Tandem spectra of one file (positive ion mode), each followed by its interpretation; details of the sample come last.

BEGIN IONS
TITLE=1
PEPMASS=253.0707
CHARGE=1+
79.055 11 C6H7+ loss of C6H6O6
81.070 28 C6H9+ loss of C6H4O6
91.055 11 C7H7+ loss of C5H6O6
107.049 11 C7H7O+ loss of C5H6O5
109.065 89 C7H9O+ loss of C5H4O5
135.044 9 C8H7O2+ loss of C4H6O4
157.101 9
165.054 25 C9H9O3+ loss of C3H4O3
175.039 11 C10H7O3+ loss of C2H6O3
193.049 100 C10H9O4+ loss of C2H4O2
END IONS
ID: C12H13O6+; most likely C12H12O6 as [M+H]+. No structure assigned. (p = 0.85). tR 9.1 min.

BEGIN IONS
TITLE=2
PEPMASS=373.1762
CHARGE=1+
170.060 15 C11H8NO+
184.076 18 C12H10NO+ loss of C8H15NO4
212.107 14 C14H14NO+ loss of C6H11NO4
226.123 84 C15H16NO+ loss of C5H9NO4
236.107 18 C16H14NO+ loss of C4H11NO4
271.144 41 C16H19N2O2+ loss of C4H6O3
313.154 24
327.170 43 C19H23N2O3+ loss of CH2O2
341.149 22 C19H21N2O4+ loss of CH4O
373.176 100 precursor
END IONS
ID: Ion formula probably C20H25N2O5+. (p = 0.69). tR 9.2 min.

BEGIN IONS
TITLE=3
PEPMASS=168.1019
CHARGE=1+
80.050 10 C5H6N+ loss of C4H8O2
83.050 11 C5H7O+ loss of C4H7NO
94.066 25 C6H8N+ loss of C3H6O2
100.040 11 C4H6NO2+ loss of C5H8
101.060 21 C5H9O2+ loss of C4H5N
106.065 38 C7H8N+ loss of C2H6O2
120.081 10 C8H10N+ loss of CH4O2
122.096 17 C8H12N+ loss of CH2O2
150.091 100 C9H12NO+ loss of H2O
168.102 17 precursor
END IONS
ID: C9H14NO2+; most likely C9H13NO2 as [M+H]+. No structure assigned. (p = 0.93). tR 9.2 min.
Chance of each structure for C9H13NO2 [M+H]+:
26% 5-pyrrol-1-ylpentanoic acid, O=C(O)CCCCn1cccc1
74% not listed

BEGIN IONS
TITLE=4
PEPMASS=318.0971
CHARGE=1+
86.097 26
102.055 42 C4H8NO2+
109.029 16 C6H5O2+
125.023 28 C6H5O3+ loss of C10H11NO3
192.102 29
257.068 25 C14H11NO4+•
282.077 14 C16H12NO4+ loss of 2 H2O
300.087 49 C16H14NO5+ loss of H2O
300.124 19
318.098 100 precursor
END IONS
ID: The ion is C16H16NO6+. (p = 0.99). tR 9.0 min.

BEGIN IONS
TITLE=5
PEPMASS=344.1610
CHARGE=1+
70.066 35 C4H8N+
116.071 100 C5H10NO2+
130.065 2
132.081 4
159.092 22 C10H11N2+ loss of C8H11NO4
169.076 3
170.060 3
187.087 6 C11H11N2O+ loss of C7H11NO3
201.102 14 C12H13N2O+ loss of C6H9NO3
229.097 5 C13H13N2O2+ loss of C5H9NO2
END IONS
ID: C18H22N3O4+; most likely C18H21N3O4 as [M+H]+. No structure assigned. Class: Carboxylic acids and derivatives. (p = 1.00). tR 9.2 min.
Chance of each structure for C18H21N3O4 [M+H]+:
22% CC(=O)NC(Cc1c[nH]c2ccccc12)C(=O)N1CCCC1C(=O)O (in silico)
78% not listed

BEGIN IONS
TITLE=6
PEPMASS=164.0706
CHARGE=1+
79.055 43 C6H7+ loss of C3H3NO2
91.055 62 C7H7+ loss of C2H3NO2
95.050 82 C6H7O+ loss of C3H3NO
105.034 53 C7H5O+ loss of C2H5NO
105.070 71 C8H9+ loss of CHNO2
119.049 61 C8H7O+ loss of CH3NO
119.086 44
123.044 100 C7H7O2+ loss of C2H3N
133.065 75
137.060 80 C8H9O2+ loss of HCN
END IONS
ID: The ion is C9H10NO2+. (p = 1.00). tR 9.0 min.

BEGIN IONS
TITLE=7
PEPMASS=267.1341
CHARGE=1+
80.050 6 C5H6N+ loss of C8H13NO4
84.081 64 C5H10N+ loss of C8H9NO4
126.091 62 C7H12NO+ loss of C6H7NO3
134.096 100 C9H12N+ loss of C4H7NO4
136.112 5 C9H14N+ loss of C4H5NO4
179.118 7 C10H15N2O+ loss of C3H4O3
193.134 12 C11H17N2O+ loss of C2H2O3
221.128 7 C12H17N2O2+ loss of CH2O2
239.139 10 C12H19N2O3+ loss of CO
249.124 5 C13H17N2O3+ loss of H2O
END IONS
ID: C13H19N2O4+; most likely C13H18N2O4 as [M+H]+. No structure assigned. (p = 0.85). tR 9.0 min.
Chance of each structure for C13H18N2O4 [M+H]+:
15% CC(=O)NC(CCCCn1cccc1C=O)C(=O)O (in silico)
85% not listed

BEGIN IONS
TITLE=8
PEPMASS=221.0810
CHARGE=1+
105.070 6 C8H9+ loss of C4H4O4
121.029 7 C7H5O2+ loss of C5H8O2
161.060 4 C10H9O2+ loss of C2H4O2
176.046 5 C10H8O3+•
177.018 10 C9H5O4+ loss of C3H8
177.055 12 C10H9O3+ loss of C2H4O
191.070 11 C11H11O3+ loss of CH2O
193.050 6 C10H9O4+ loss of C2H4
206.057 26 C11H10O4+•
221.081 100 precursor
END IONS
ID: The ion is C12H13O4+. (p = 0.99). tR 9.0 min.

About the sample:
Organism listed for the study: Streptomyces
MS platform: Q Exactive
Sample metadata: genotype: wild type; extract: methanol
Project: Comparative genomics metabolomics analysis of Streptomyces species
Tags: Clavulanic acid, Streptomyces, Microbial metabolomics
